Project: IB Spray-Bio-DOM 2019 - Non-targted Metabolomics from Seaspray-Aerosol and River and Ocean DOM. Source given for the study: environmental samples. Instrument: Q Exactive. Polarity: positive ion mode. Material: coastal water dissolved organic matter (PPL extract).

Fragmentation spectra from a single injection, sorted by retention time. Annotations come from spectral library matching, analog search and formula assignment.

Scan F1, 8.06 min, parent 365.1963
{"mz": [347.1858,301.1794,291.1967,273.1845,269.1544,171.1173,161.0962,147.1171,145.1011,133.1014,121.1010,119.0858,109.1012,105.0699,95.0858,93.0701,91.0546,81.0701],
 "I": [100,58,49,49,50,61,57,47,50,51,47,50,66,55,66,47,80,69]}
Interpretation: The ion is C20H29O6+. Confidence 1.00.
Peaks: 347.1858 = C20H27O5+ (loss of H2O); 301.1794 = C19H25O3+ (loss of CH2O2 + H2O); 291.1967 = C18H27O3+ (loss of C2H2O3); 273.1845 = C18H25O2+ (loss of C2H4O4); 269.1544 = C18H21O2+ (loss of C2H8O4); 171.1173 = C13H15+ (loss of C7H14O6); 161.0962 = C11H13O+; 147.1171 = C11H15+; 145.1011 = C11H13+; 133.1014 = C10H13+; 121.1010 = C9H13+; 119.0858 = C9H11+; 109.1012 = C8H13+; 105.0699 = C8H9+; 95.0858 = C7H11+; 93.0701 = C7H9+; 91.0546 = C7H7+; 81.0701 = C6H9+

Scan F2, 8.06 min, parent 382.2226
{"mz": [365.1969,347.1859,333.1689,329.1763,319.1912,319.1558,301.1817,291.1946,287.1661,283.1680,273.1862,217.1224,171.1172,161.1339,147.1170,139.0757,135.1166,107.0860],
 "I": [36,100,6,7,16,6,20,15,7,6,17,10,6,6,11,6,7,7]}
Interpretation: Likely formula C20H28O6 ([M+NH4]+, ion C20H32NO6+). Confidence 0.96.
Peaks: 365.1969 = C20H29O6+ (loss of NH3); 347.1859 = C20H27O5+ (loss of H2O + NH3); 319.1912 = C19H27O4+ (loss of CH5NO2); 273.1862 = C18H25O2+ (loss of C2H7NO4); 217.1224 = C14H17O2+ (loss of C6H15NO4); 171.1172 = C13H15+; 147.1170 = C11H15+; 139.0757 = C8H11O2+; 135.1166 = C10H15+; 107.0860 = C8H11+

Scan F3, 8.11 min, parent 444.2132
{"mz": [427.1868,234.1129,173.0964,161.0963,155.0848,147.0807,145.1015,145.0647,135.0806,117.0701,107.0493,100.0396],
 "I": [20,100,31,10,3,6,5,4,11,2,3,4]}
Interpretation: The ion is C23H30N3O6+. Class: Benzene and substituted derivatives. Confidence 1.00.
Peaks: 427.1868 = C23H27N2O6+ (loss of NH3); 234.1129 = C13H16NO3+; 173.0964 = C12H13O+; 161.0963 = C11H13O+; 147.0807 = C10H11O+; 145.1015 = C11H13+; 135.0806 = C9H11O+; 100.0396 = C4H6NO2+

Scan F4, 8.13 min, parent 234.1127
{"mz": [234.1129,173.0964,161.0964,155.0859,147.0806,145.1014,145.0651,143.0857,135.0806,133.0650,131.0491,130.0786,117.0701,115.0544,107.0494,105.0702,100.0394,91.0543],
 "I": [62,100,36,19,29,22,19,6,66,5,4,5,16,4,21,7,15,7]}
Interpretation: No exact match. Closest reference: Metaxalone, Cc1cc(C)cc(OCC2CNC(=O)O2)c1 ([M+H]+ 222.1125), shifted by +12.0000 (+C). (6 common, 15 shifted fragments) Formula C13H15NO3, [M+H]+. The scaffold is a hypothesis. Co-elutes with F3, which gives this ion as a fragment: possibly formed in the source.
Peaks: 234.1129 = C13H16NO3+ precursor; 173.0964 = C12H13O+ (loss of CH3NO2); 161.0964 = C11H13O+ (loss of C2H3NO2); 155.0859 = C12H11+ (loss of CH5NO3); 147.0806 = C10H11O+ (loss of C3H5NO2); 145.1014 = C11H13+ (loss of C2H3NO3); 145.0651 = C10H9O+ (loss of C3H7NO2); 143.0857 = C11H11+ (loss of C2H5NO3); 135.0806 = C9H11O+ (loss of C4H5NO2); 131.0491 = C9H7O+ (loss of C4H9NO2); 117.0701 = C9H9+ (loss of C4H7NO3); 115.0544 = C9H7+ (loss of C4H9NO3); 107.0494 = C7H7O+ (loss of C6H9NO2); 105.0702 = C8H9+ (loss of C5H7NO3); 100.0394 = C4H6NO2+ (loss of C9H10O); 91.0543 = C7H7+ (loss of C6H9NO3)

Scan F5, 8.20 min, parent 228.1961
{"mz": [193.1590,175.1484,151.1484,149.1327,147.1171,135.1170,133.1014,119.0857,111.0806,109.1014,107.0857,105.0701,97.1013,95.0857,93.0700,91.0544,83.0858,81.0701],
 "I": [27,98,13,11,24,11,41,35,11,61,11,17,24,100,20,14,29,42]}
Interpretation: The ion is C13H26NO2+. Class: Fatty Acyls. Confidence 1.00.
Peaks: 193.1590 = C13H21O+ (loss of H2O + NH3); 175.1484 = C13H19+ (loss of 2 H2O + NH3); 151.1484 = C11H19+ (loss of C2H7NO2); 149.1327 = C11H17+ (loss of C2H9NO2); 147.1171 = C11H15+ (loss of C2H11NO2); 135.1170 = C10H15+ (loss of C3H11NO2); 133.1014 = C10H13+ (loss of C3H13NO2); 119.0857 = C9H11+ (loss of C4H15NO2); 111.0806 = C7H11O+ (loss of C6H15NO); 109.1014 = C8H13+ (loss of C5H13NO2); 107.0857 = C8H11+ (loss of C5H15NO2); 105.0701 = C8H9+ (loss of C5H17NO2); 97.1013 = C7H13+ (loss of C6H13NO2); 95.0857 = C7H11+ (loss of C6H15NO2); 93.0700 = C7H9+ (loss of C6H17NO2); 91.0544 = C7H7+ (loss of C6H19NO2); 83.0858 = C6H11+ (loss of C7H15NO2); 81.0701 = C6H9+ (loss of C7H17NO2)

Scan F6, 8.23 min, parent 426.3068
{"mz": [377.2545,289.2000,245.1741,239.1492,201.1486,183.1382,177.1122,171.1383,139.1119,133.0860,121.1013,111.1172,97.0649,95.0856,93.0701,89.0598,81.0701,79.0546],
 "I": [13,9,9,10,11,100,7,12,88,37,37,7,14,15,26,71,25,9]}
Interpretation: Likely formula C20H40O8 ([M+NH4]+, ion C20H44NO8+). Confidence 1.00.
Possible structures for C20H40O8 [M+NH4]+ (probability): COC(=O)CCCCCCCCOCCOCCOCCOCCOCCO (in silico) (13%); something else (87%)
Peaks: 377.2545 = C19H37O7+ (loss of CH7NO); 239.1492 = C10H23O6+ (loss of C10H21NO2); 201.1486 = C11H21O3+; 183.1382 = C11H19O2+; 177.1122 = C8H17O4+; 171.1383 = C10H19O2+; 139.1119 = C9H15O+; 133.0860 = C6H13O3+; 121.1013 = C9H13+; 111.1172 = C8H15+; 97.0649 = C6H9O+; 95.0856 = C7H11+; 93.0701 = C7H9+; 89.0598 = C4H9O2+; 81.0701 = C6H9+; 79.0546 = C6H7+

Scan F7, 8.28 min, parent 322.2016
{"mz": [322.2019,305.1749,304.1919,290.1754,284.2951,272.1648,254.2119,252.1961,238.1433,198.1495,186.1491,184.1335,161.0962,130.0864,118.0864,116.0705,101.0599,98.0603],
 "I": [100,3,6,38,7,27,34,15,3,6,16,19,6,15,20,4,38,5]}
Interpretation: The ion is C18H28NO4+. Confidence 0.98.
Peaks: 322.2019 = C18H28NO4+ precursor; 305.1749 = C18H25O4+ (loss of NH3); 304.1919 = C18H26NO3+ (loss of H2O); 290.1754 = C17H24NO3+ (loss of CH4O); 272.1648 = C17H22NO2+ (loss of CH6O2); 252.1961 = C15H26NO2+ (loss of C3H2O2); 238.1433 = C13H20NO3+ (loss of C5H8O); 198.1495 = C11H20NO2+ (loss of C7H8O2); 186.1491 = C10H20NO2+ (loss of C8H8O2); 184.1335 = C10H18NO2+ (loss of C8H10O2); 161.0962 = C11H13O+ (loss of C7H15NO3); 130.0864 = C6H12NO2+ (loss of C12H16O2); 118.0864 = C5H12NO2+; 116.0705 = C5H10NO2+; 101.0599 = C5H9O2+; 98.0603 = C5H8NO+

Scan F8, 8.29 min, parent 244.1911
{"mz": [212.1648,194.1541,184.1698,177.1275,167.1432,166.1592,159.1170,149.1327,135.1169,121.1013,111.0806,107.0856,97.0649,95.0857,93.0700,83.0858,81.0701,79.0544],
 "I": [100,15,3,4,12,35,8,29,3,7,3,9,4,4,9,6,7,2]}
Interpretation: Likely formula C13H25NO3 ([M+H]+, ion C13H26NO3+). Class: Fatty Acyls. Confidence 1.00.
Peaks: 212.1648 = C12H22NO2+ (loss of CH4O); 194.1541 = C12H20NO+ (loss of CH6O2); 177.1275 = C12H17O+ (loss of CH9NO2); 167.1432 = C11H19O+ (loss of C2H7NO2); 166.1592 = C11H20N+ (loss of C2H6O3); 159.1170 = C12H15+ (loss of CH11NO3); 149.1327 = C11H17+ (loss of C2H9NO3); 121.1013 = C9H13+ (loss of C4H13NO3); 107.0856 = C8H11+ (loss of C5H15NO3); 93.0700 = C7H9+ (loss of C6H17NO3); 83.0858 = C6H11+ (loss of C7H15NO3); 81.0701 = C6H9+ (loss of C7H17NO3)

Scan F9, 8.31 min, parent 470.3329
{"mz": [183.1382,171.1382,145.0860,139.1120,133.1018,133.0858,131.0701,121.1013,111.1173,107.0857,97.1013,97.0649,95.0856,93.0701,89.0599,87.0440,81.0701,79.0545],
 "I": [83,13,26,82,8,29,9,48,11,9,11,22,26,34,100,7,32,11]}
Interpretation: Likely formula C22H44O9 ([M+NH4]+, ion C22H48NO9+). Class: Fatty Acyls. Confidence 0.96.
Peaks: 183.1382 = C11H19O2+; 171.1382 = C10H19O2+; 145.0860 = C7H13O3+; 139.1120 = C9H15O+; 133.1018 = C10H13+; 133.0858 = C6H13O3+; 131.0701 = C6H11O3+; 121.1013 = C9H13+; 111.1173 = C8H15+; 107.0857 = C8H11+; 97.1013 = C7H13+; 97.0649 = C6H9O+; 95.0856 = C7H11+; 93.0701 = C7H9+; 89.0599 = C4H9O2+; 87.0440 = C4H7O2+; 81.0701 = C6H9+; 79.0545 = C6H7+

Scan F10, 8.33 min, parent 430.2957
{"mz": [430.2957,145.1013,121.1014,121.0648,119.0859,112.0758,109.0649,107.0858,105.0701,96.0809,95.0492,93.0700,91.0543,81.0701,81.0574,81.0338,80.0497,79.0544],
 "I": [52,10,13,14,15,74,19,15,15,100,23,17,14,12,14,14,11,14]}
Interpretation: The ion is C26H40NO4+. Confidence 1.00.
Peaks: 430.2957 = C26H40NO4+ precursor; 145.1013 = C11H13+; 121.1014 = C9H13+; 121.0648 = C8H9O+; 119.0859 = C9H11+; 112.0758 = C6H10NO+; 109.0649 = C7H9O+; 107.0858 = C8H11+; 105.0701 = C8H9+; 96.0809 = C6H10N+; 95.0492 = C6H7O+; 93.0700 = C7H9+; 91.0543 = C7H7+; 81.0701 = C6H9+; 81.0338 = C5H5O+; 80.0497 = C5H6N+; 79.0544 = C6H7+

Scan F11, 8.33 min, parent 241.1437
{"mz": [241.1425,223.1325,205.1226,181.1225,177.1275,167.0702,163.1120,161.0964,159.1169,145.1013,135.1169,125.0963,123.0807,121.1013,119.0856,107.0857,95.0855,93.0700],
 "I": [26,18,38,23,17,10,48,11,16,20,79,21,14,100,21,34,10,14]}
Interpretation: Likely formula C13H20O4 ([M+H]+, ion C13H21O4+). Confidence 0.96.
Peaks: 241.1425 = C13H21O4+ precursor; 223.1325 = C13H19O3+ (loss of H2O); 205.1226 = C13H17O2+ (loss of 2 H2O); 181.1225 = C11H17O2+ (loss of C2H4O2); 177.1275 = C12H17O+ (loss of CH2O2 + H2O); 167.0702 = C9H11O3+ (loss of C4H10O); 163.1120 = C11H15O+ (loss of C2H6O3); 161.0964 = C11H13O+ (loss of C2H8O3); 159.1169 = C12H15+ (loss of CH6O4); 145.1013 = C11H13+ (loss of C2H8O4); 135.1169 = C10H15+ (loss of C3H6O4); 125.0963 = C8H13O+ (loss of C5H8O3); 123.0807 = C8H11O+ (loss of C5H10O3); 121.1013 = C9H13+ (loss of C4H8O4); 119.0856 = C9H11+ (loss of C4H10O4); 107.0857 = C8H11+ (loss of C5H10O4); 95.0855 = C7H11+ (loss of C6H10O4); 93.0700 = C7H9+ (loss of C6H12O4)

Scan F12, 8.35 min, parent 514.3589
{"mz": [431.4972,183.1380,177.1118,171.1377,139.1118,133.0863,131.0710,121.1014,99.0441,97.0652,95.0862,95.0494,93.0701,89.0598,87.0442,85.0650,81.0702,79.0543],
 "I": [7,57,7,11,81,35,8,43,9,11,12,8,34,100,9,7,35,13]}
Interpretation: Likely formula C24H48O10 ([M+NH4]+, ion C24H52NO10+). Class: Fatty Acyls. Confidence 0.97.
Possible structures for C24H48O10 [M+NH4]+ (probability): COC(=O)CCCCCCCCOCCOCCOCCOCCOCCOCCOCCO (in silico) (10%); something else (90%)
Peaks: 183.1380 = C11H19O2+; 177.1118 = C8H17O4+; 171.1377 = C10H19O2+; 139.1118 = C9H15O+; 133.0863 = C6H13O3+; 131.0710 = C6H11O3+; 121.1014 = C9H13+; 99.0441 = C5H7O2+; 97.0652 = C6H9O+; 95.0862 = C7H11+; 95.0494 = C6H7O+; 93.0701 = C7H9+; 89.0598 = C4H9O2+; 87.0442 = C4H7O2+; 85.0650 = C5H9O+; 81.0702 = C6H9+; 79.0543 = C6H7+

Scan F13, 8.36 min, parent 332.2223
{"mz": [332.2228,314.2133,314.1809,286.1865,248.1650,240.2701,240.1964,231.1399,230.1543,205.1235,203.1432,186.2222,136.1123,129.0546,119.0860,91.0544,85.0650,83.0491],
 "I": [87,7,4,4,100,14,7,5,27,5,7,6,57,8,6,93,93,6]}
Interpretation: The ion is C20H30NO3+. Confidence 1.00.
Peaks: 332.2228 = C20H30NO3+ precursor; 248.1650 = C15H22NO2+ (loss of C5H8O); 240.1964 = C14H26NO2+ (loss of C6H4O); 230.1543 = C15H20NO+ (loss of C5H10O2); 205.1235 = C13H17O2+ (loss of C7H13NO); 203.1432 = C14H19O+ (loss of C6H11NO2); 136.1123 = C9H14N+ (loss of C11H16O3); 129.0546 = C6H9O3+; 119.0860 = C9H11+; 91.0544 = C7H7+; 85.0650 = C5H9O+; 83.0491 = C5H7O+

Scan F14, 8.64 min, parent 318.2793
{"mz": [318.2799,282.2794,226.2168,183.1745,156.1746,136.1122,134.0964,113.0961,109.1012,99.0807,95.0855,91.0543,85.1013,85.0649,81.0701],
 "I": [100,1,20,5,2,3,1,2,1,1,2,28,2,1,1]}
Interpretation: The ion is C21H36NO+. Confidence 1.00.
Peaks: 318.2799 = C21H36NO+ precursor; 226.2168 = C14H28NO+ (loss of C7H8); 183.1745 = C12H23O+ (loss of C9H13N); 156.1746 = C10H22N+ (loss of C11H14O); 136.1122 = C9H14N+ (loss of C12H22O); 134.0964 = C9H12N+ (loss of C12H24O); 113.0961 = C7H13O+; 109.1012 = C8H13+; 95.0855 = C7H11+; 91.0543 = C7H7+; 85.1013 = C6H13+

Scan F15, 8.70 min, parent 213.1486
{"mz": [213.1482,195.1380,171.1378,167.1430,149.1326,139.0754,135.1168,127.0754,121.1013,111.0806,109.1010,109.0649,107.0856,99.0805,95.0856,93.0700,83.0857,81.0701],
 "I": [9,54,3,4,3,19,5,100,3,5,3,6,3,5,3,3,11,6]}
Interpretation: The ion is C12H21O3+. Confidence 1.00.
Peaks: 213.1482 = C12H21O3+ precursor; 195.1380 = C12H19O2+ (loss of H2O); 167.1430 = C11H19O+ (loss of CH2O2); 139.0754 = C8H11O2+ (loss of C4H10O); 135.1168 = C10H15+ (loss of C2H6O3); 127.0754 = C7H11O2+ (loss of C5H10O); 111.0806 = C7H11O+ (loss of C5H10O2); 109.0649 = C7H9O+ (loss of C5H12O2); 99.0805 = C6H11O+ (loss of C6H10O2); 83.0857 = C6H11+ (loss of C6H10O3); 81.0701 = C6H9+ (loss of C6H12O3)

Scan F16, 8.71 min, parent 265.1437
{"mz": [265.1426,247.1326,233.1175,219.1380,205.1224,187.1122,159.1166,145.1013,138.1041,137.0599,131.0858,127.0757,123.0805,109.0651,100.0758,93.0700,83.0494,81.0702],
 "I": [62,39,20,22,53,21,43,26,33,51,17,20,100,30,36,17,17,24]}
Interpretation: The ion is C15H21O4+. Confidence 1.00.
Peaks: 265.1426 = C15H21O4+ precursor; 247.1326 = C15H19O3+ (loss of H2O); 233.1175 = C14H17O3+ (loss of CH4O); 219.1380 = C14H19O2+ (loss of CH2O2); 205.1224 = C13H17O2+ (loss of C2H4O2); 187.1122 = C13H15O+ (loss of C2H6O3); 159.1166 = C12H15+ (loss of C3H6O4); 145.1013 = C11H13+ (loss of C4H8O4); 137.0599 = C8H9O2+ (loss of C7H12O2); 131.0858 = C10H11+ (loss of C5H10O4); 127.0757 = C7H11O2+ (loss of C8H10O2); 123.0805 = C8H11O+ (loss of C7H10O3); 109.0651 = C7H9O+ (loss of C8H12O3); 93.0700 = C7H9+ (loss of C8H12O4); 83.0494 = C5H7O+ (loss of C10H14O3); 81.0702 = C6H9+ (loss of C9H12O4)

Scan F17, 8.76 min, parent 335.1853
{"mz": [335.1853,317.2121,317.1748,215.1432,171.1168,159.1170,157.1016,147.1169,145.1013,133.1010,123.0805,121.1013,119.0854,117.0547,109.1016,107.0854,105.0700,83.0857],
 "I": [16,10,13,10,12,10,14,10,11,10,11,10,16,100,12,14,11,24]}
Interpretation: The ion is C19H27O5+. Confidence 1.00.
Peaks: 335.1853 = C19H27O5+ precursor; 317.1748 = C19H25O4+ (loss of H2O); 215.1432 = C15H19O+ (loss of C4H8O4); 171.1168 = C13H15+ (loss of C6H12O5); 159.1170 = C12H15+ (loss of C7H12O5); 157.1016 = C12H13+ (loss of C7H14O5); 147.1169 = C11H15+ (loss of C8H12O5); 145.1013 = C11H13+ (loss of C8H14O5); 133.1010 = C10H13+; 123.0805 = C8H11O+; 121.1013 = C9H13+; 119.0854 = C9H11+; 117.0547 = C5H9O3+; 109.1016 = C8H13+; 107.0854 = C8H11+; 105.0700 = C8H9+; 83.0857 = C6H11+

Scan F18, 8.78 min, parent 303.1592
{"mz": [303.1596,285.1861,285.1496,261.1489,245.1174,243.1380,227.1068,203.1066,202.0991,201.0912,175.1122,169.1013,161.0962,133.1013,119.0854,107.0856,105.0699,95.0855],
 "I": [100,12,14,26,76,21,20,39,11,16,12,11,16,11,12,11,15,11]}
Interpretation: The ion is C18H23O4+. Confidence 1.00.
Peaks: 303.1596 = C18H23O4+ precursor; 285.1496 = C18H21O3+ (loss of H2O); 261.1489 = C16H21O3+ (loss of C2H2O); 245.1174 = C15H17O3+ (loss of C3H6O); 243.1380 = C16H19O2+ (loss of C2H4O2); 227.1068 = C15H15O2+ (loss of C3H8O2); 203.1066 = C13H15O2+ (loss of C5H8O2); 202.0991 = C13H14O2+•; 201.0912 = C13H13O2+ (loss of C5H10O2); 175.1122 = C12H15O+ (loss of C6H8O3); 169.1013 = C13H13+ (loss of C5H10O4); 161.0962 = C11H13O+ (loss of C7H10O3); 133.1013 = C10H13+ (loss of C8H10O4); 119.0854 = C9H11+ (loss of C9H12O4); 107.0856 = C8H11+ (loss of C10H12O4); 105.0699 = C8H9+ (loss of C10H14O4); 95.0855 = C7H11+

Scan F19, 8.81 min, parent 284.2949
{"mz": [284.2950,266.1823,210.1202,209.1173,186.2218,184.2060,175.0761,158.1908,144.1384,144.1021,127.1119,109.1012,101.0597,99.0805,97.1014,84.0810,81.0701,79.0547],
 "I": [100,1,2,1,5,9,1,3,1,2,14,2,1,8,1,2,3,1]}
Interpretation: The ion is C18H38NO+. Confidence 0.99.
Peaks: 284.2950 = C18H38NO+ precursor; 186.2218 = C12H28N+ (loss of C6H10O); 184.2060 = C12H26N+ (loss of C6H12O); 158.1908 = C10H24N+ (loss of C8H14O); 144.1384 = C8H18NO+ (loss of C10H20); 127.1119 = C8H15O+ (loss of C10H23N); 109.1012 = C8H13+ (loss of C10H25NO); 99.0805 = C6H11O+ (loss of C12H27N); 84.0810 = C5H10N+; 81.0701 = C6H9+; 79.0547 = C6H7+

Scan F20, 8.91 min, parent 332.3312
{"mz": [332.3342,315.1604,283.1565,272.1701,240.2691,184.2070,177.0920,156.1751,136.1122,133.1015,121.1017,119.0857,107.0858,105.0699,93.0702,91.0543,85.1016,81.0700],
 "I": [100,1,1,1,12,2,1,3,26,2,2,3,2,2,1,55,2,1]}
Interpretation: No confident match or formula.

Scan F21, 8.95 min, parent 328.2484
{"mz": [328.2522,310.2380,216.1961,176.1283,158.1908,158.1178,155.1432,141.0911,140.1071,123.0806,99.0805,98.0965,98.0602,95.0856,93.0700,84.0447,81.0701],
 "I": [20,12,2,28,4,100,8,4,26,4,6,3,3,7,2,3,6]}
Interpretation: [M+H]+ of C18H33NO4; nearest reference CC(C)CC1NC(=O)CCCCCCCC(C)OC(=O)CC1O, or a close isomer.
Peaks: 328.2522 = C18H34NO4+ precursor; 310.2380 = C18H32NO3+ (loss of H2O); 176.1283 = C8H18NO3+ (loss of C10H16O); 158.1178 = C8H16NO2+ (loss of C10H18O2); 140.1071 = C8H14NO+ (loss of C10H20O3); 123.0806 = C8H11O+

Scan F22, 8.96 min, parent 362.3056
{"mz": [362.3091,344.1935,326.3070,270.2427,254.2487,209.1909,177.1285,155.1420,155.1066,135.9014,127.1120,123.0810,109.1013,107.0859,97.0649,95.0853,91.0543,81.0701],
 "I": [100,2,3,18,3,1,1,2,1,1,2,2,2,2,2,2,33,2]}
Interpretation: Unassigned.

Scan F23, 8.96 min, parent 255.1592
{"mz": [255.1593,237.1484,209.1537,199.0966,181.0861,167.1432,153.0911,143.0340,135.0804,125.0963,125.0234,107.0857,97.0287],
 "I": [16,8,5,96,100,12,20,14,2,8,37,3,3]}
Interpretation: The ion is C14H23O4+. Confidence 0.99.
Peaks: 255.1593 = C14H23O4+ precursor; 237.1484 = C14H21O3+ (loss of H2O); 209.1537 = C13H21O2+ (loss of CH2O2); 199.0966 = C10H15O4+ (loss of C4H8); 181.0861 = C10H13O3+ (loss of C4H10O); 167.1432 = C11H19O+ (loss of C3H4O3); 153.0911 = C9H13O2+ (loss of C5H10O2); 143.0340 = C6H7O4+ (loss of C8H16); 125.0963 = C8H13O+ (loss of C6H10O3); 125.0234 = C6H5O3+ (loss of C8H18O)

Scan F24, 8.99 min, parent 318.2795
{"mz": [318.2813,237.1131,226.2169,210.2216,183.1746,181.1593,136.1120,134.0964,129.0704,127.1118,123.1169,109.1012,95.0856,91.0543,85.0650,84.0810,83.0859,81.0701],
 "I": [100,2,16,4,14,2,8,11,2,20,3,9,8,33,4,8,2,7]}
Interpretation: The ion is C21H36NO+. Confidence 1.00.
Peaks: 318.2813 = C21H36NO+ precursor; 226.2169 = C14H28NO+ (loss of C7H8); 210.2216 = C14H28N+ (loss of C7H8O); 183.1746 = C12H23O+ (loss of C9H13N); 181.1593 = C12H21O+ (loss of C9H15N); 136.1120 = C9H14N+ (loss of C12H22O); 134.0964 = C9H12N+ (loss of C12H24O); 129.0704 = C10H9+ (loss of C11H27NO); 127.1118 = C8H15O+ (loss of C13H21N); 123.1169 = C9H15+ (loss of C12H21NO); 109.1012 = C8H13+; 95.0856 = C7H11+; 91.0543 = C7H7+; 85.0650 = C5H9O+; 84.0810 = C5H10N+; 83.0859 = C6H11+; 81.0701 = C6H9+

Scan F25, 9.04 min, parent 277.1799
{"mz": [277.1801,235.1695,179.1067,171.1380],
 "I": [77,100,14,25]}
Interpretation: The ion is C17H25O3+. Confidence 0.99.
Peaks: 277.1801 = C17H25O3+ precursor; 235.1695 = C15H23O2+ (loss of C2H2O); 179.1067 = C11H15O2+ (loss of C6H10O); 171.1380 = C10H19O2+ (loss of C7H6O)

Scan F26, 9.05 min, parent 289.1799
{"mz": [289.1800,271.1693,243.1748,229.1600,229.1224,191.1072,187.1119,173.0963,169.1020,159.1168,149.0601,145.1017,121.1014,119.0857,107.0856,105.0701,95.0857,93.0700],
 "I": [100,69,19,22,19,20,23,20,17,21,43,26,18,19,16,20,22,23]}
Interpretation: The ion is C18H25O3+. Confidence 1.00.
Peaks: 289.1800 = C18H25O3+ precursor; 271.1693 = C18H23O2+ (loss of H2O); 243.1748 = C17H23O+ (loss of CH2O2); 229.1224 = C15H17O2+ (loss of C3H8O); 191.1072 = C12H15O2+ (loss of C6H10O); 187.1119 = C13H15O+ (loss of C5H10O2); 173.0963 = C12H13O+ (loss of C6H12O2); 169.1020 = C13H13+ (loss of C5H12O3); 159.1168 = C12H15+ (loss of C6H10O3); 149.0601 = C9H9O2+ (loss of C9H16O); 145.1017 = C11H13+ (loss of C7H12O3); 121.1014 = C9H13+ (loss of C9H12O3); 119.0857 = C9H11+ (loss of C9H14O3); 107.0856 = C8H11+ (loss of C10H14O3); 105.0701 = C8H9+ (loss of C10H16O3); 95.0857 = C7H11+ (loss of C11H14O3); 93.0700 = C7H9+ (loss of C11H16O3)

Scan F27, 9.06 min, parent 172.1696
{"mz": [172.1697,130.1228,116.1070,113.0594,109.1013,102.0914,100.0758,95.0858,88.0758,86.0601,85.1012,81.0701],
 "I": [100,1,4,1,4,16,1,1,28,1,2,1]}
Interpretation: Likely formula C10H21NO ([M+H]+, ion C10H22NO+). Confidence 1.00.
Possible structures for C10H21NO [M+H]+ (probability): Decanamide, CCCCCCCCCC(N)=O (20%); something else (80%)
Peaks: 172.1697 = C10H22NO+ precursor; 116.1070 = C6H14NO+ (loss of C4H8); 109.1013 = C8H13+ (loss of C2H9NO); 102.0914 = C5H12NO+ (loss of C5H10); 95.0858 = C7H11+ (loss of C3H11NO); 88.0758 = C4H10NO+ (loss of C6H12); 85.1012 = C6H13+ (loss of C4H9NO)

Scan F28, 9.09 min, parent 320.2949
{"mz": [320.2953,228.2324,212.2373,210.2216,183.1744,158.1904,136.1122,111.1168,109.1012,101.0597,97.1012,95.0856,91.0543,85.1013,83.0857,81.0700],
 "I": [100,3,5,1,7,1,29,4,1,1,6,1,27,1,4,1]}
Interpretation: Likely formula C21H38NO ([M]+, ion C21H38NO+). Class: Benzene and substituted derivatives. Confidence 0.71.
Peaks: 320.2953 = C21H38NO+ precursor; 228.2324 = C14H30NO+ (loss of C7H8); 212.2373 = C14H30N+ (loss of C7H8O); 183.1744 = C12H23O+ (loss of C9H15N); 136.1122 = C9H14N+ (loss of C12H24O); 111.1168 = C8H15+; 109.1012 = C8H13+; 97.1012 = C7H13+; 91.0543 = C7H7+; 83.0857 = C6H11+

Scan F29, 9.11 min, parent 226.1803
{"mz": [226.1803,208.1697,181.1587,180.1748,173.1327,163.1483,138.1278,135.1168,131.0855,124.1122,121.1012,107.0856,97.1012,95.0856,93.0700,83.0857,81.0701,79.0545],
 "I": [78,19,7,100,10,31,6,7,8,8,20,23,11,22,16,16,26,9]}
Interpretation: Level 3: related to the [M+H-H2O]+ ion of Brassylic acid, O=C(O)CCCCCCCCCCCC(=O)O, with +HN -O (-0.9840 Da). (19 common, 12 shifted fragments) That gives C13H24NO2+. Likely change: O replaced by NH (such as acid to amide). The scaffold is a hypothesis.
Peaks: 226.1803 = C13H24NO2+ precursor; 208.1697 = C13H22NO+ (loss of H2O); 181.1587 = C12H21O+ (loss of CH3NO); 180.1748 = C12H22N+ (loss of CH2O2); 173.1327 = C13H17+ (loss of 2 H2O + NH3); 163.1483 = C12H19+ (loss of CH5NO2); 138.1278 = C9H16N+ (loss of C4H8O2); 135.1168 = C10H15+ (loss of C3H9NO2); 131.0855 = C10H11+ (loss of C3H13NO2); 124.1122 = C8H14N+ (loss of C5H10O2); 121.1012 = C9H13+ (loss of C4H11NO2); 107.0856 = C8H11+ (loss of C5H13NO2); 97.1012 = C7H13+ (loss of C6H11NO2); 95.0856 = C7H11+ (loss of C6H13NO2); 93.0700 = C7H9+ (loss of C6H15NO2); 83.0857 = C6H11+ (loss of C7H13NO2); 81.0701 = C6H9+ (loss of C7H15NO2); 79.0545 = C6H7+ (loss of C7H17NO2)
